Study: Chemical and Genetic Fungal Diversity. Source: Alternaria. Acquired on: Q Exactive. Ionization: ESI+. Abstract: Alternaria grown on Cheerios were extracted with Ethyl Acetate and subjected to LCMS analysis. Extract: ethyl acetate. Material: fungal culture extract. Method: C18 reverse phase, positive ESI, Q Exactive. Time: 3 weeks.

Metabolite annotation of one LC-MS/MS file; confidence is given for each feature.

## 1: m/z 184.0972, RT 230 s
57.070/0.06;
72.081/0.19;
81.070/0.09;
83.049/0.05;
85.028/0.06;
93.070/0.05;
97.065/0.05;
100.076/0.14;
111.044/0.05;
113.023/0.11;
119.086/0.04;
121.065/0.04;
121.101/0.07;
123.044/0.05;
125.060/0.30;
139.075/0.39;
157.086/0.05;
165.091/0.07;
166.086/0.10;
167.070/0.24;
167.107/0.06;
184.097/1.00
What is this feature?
The ion is C9H14NO3+.
Peaks:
- m/z 57.070 C4H9+
- m/z 72.081 C4H10N+
- m/z 81.070 C6H9+
- m/z 83.049 C5H7O+
- m/z 85.028 C4H5O2+
- m/z 93.070 C7H9+
- m/z 97.065 C6H9O+
- m/z 100.076 C5H10NO+
- m/z 111.044 C6H7O2+
- m/z 113.023 C5H5O3+
- m/z 121.065 C8H9O+
- m/z 123.044 C7H7O2+
- m/z 125.060 C7H9O2+
- m/z 139.075 C8H11O2+
- m/z 157.086 C8H13O3+
- m/z 166.086 C9H12NO2+
- m/z 167.070 C9H11O3+
- m/z 184.097 C9H14NO3+ precursor

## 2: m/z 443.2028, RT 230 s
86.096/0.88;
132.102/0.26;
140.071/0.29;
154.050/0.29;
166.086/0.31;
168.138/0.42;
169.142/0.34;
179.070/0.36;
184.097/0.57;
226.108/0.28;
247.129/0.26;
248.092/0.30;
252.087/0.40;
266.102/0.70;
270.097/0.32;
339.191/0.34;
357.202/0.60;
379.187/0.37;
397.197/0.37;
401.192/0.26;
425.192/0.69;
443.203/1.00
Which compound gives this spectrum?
C20H31N2O9+; most likely C20H30N2O9 as [M+H]+. No structure assigned.
Peaks:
- m/z 86.096 C5H12N+
- m/z 132.102 C6H14NO2+
- m/z 140.071 C7H10NO2+
- m/z 154.050 C7H8NO3+
- m/z 166.086 C9H12NO2+
- m/z 168.138 C10H18NO+
- m/z 179.070 C10H11O3+
- m/z 184.097 C9H14NO3+
- m/z 226.108 C11H16NO4+
- m/z 247.129 C10H19N2O5+
- m/z 248.092 C13H14NO4+
- m/z 252.087 C12H14NO5+
- m/z 266.102 C13H16NO5+
- m/z 270.097 C12H16NO6+
- m/z 339.191 C17H27N2O5+
- m/z 357.202 C17H29N2O6+
- m/z 379.187 C19H27N2O6+
- m/z 397.197 C19H29N2O7+
- m/z 401.192 C18H29N2O8+
- m/z 425.192 C20H29N2O8+
- m/z 443.203 C20H31N2O9+ precursor

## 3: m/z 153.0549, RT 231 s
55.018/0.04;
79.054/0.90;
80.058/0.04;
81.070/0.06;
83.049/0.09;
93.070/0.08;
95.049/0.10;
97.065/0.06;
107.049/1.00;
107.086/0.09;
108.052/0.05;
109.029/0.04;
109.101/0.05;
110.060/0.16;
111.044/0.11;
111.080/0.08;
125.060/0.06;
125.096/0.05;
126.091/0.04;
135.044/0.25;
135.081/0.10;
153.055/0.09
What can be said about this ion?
C8H9O3+; most likely C8H8O3 as [M+H]+. No structure assigned.
Structure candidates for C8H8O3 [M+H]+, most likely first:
- 6% 6,8a-dihydro-4aH-pyrano[3,2-b]pyran-2-one, O=C1C=CC2OCC=CC2O1
- 6% CC1OC1C=C1C=CC(=O)O1 (in silico)
- 3% 5-[(E)-4-hydroxybut-2-enylidene]furan-2-one, O=C1C=CC(=CC=CCO)O1
- 85% none of these
Peaks:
- m/z 55.018 C3H3O+
- m/z 79.054 C6H7+
- m/z 81.070 C6H9+
- m/z 83.049 C5H7O+
- m/z 95.049 C6H7O+
- m/z 97.065 C6H9O+
- m/z 107.049 C7H7O+
- m/z 109.029 C6H5O2+
- m/z 111.044 C6H7O2+
- m/z 125.060 C7H9O2+
- m/z 135.044 C8H7O2+
- m/z 153.055 C8H9O3+ precursor

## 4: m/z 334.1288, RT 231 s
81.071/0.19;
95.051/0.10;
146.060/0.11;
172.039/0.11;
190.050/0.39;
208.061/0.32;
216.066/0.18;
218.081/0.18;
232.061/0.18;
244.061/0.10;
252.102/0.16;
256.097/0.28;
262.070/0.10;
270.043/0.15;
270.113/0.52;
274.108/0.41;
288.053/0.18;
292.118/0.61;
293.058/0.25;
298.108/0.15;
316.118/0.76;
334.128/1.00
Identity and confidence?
C17H20NO6+; most likely C17H19NO6 as [M+H]+. No structure assigned.
Peaks:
- m/z 146.060 C9H8NO+
- m/z 172.039 C10H6NO2+
- m/z 190.050 C10H8NO3+
- m/z 208.061 C10H10NO4+
- m/z 216.066 C12H10NO3+
- m/z 218.081 C12H12NO3+
- m/z 232.061 C12H10NO4+
- m/z 244.061 C13H10NO4+
- m/z 252.102 C16H14NO2+
- m/z 256.097 C15H14NO3+
- m/z 262.070 C13H12NO5+
- m/z 270.113 C16H16NO3+
- m/z 274.108 C15H16NO4+
- m/z 292.118 C15H18NO5+
- m/z 298.108 C17H16NO4+
- m/z 316.118 C17H18NO5+
- m/z 334.128 C17H20NO6+ precursor

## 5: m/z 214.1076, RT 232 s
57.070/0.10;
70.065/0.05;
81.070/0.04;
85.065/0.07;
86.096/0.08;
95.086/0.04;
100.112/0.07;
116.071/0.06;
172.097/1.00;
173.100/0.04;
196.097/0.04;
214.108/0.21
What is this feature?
The ion is C10H16NO4+.
Peaks:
- m/z 57.070 C4H9+
- m/z 70.065 C4H8N+
- m/z 81.070 C6H9+
- m/z 85.065 C5H9O+
- m/z 86.096 C5H12N+
- m/z 100.112 C6H14N+
- m/z 116.071 C5H10NO2+
- m/z 172.097 C8H14NO3+
- m/z 214.108 C10H16NO4+ precursor

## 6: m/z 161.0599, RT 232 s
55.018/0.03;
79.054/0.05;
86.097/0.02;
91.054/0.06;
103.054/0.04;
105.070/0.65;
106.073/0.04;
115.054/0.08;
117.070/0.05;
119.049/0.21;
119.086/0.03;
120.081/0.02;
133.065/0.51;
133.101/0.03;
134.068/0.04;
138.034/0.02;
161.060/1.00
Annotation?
The ion is C10H9O2+.
Peaks:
- m/z 55.018 C3H3O+
- m/z 79.054 C6H7+
- m/z 91.054 C7H7+
- m/z 103.054 C8H7+
- m/z 105.070 C8H9+
- m/z 115.054 C9H7+
- m/z 117.070 C9H9+
- m/z 119.049 C8H7O+
- m/z 133.065 C9H9O+
- m/z 161.060 C10H9O2+ precursor

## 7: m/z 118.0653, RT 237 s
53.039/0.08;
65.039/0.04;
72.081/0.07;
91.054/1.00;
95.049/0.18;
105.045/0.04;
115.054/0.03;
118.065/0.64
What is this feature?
The ion is C8H8N+.
Peaks:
- m/z 53.039 C4H5+
- m/z 91.054 C7H7+

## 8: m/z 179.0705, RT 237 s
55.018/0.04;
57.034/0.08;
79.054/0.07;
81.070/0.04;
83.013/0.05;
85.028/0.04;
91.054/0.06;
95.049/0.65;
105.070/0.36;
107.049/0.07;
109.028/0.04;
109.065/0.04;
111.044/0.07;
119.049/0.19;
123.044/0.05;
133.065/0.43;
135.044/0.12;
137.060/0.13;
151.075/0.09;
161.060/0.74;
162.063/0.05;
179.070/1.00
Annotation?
The ion is C10H11O3+.
Peaks:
- m/z 55.018 C3H3O+
- m/z 57.034 C3H5O+
- m/z 79.054 C6H7+
- m/z 81.070 C6H9+
- m/z 83.013 C4H3O2+
- m/z 85.028 C4H5O2+
- m/z 91.054 C7H7+
- m/z 95.049 C6H7O+
- m/z 105.070 C8H9+
- m/z 107.049 C7H7O+
- m/z 109.028 C6H5O2+
- m/z 109.065 C7H9O+
- m/z 111.044 C6H7O2+
- m/z 119.049 C8H7O+
- m/z 123.044 C7H7O2+
- m/z 133.065 C9H9O+
- m/z 135.044 C8H7O2+
- m/z 137.060 C8H9O2+
- m/z 151.075 C9H11O2+
- m/z 161.060 C10H9O2+
- m/z 179.070 C10H11O3+ precursor
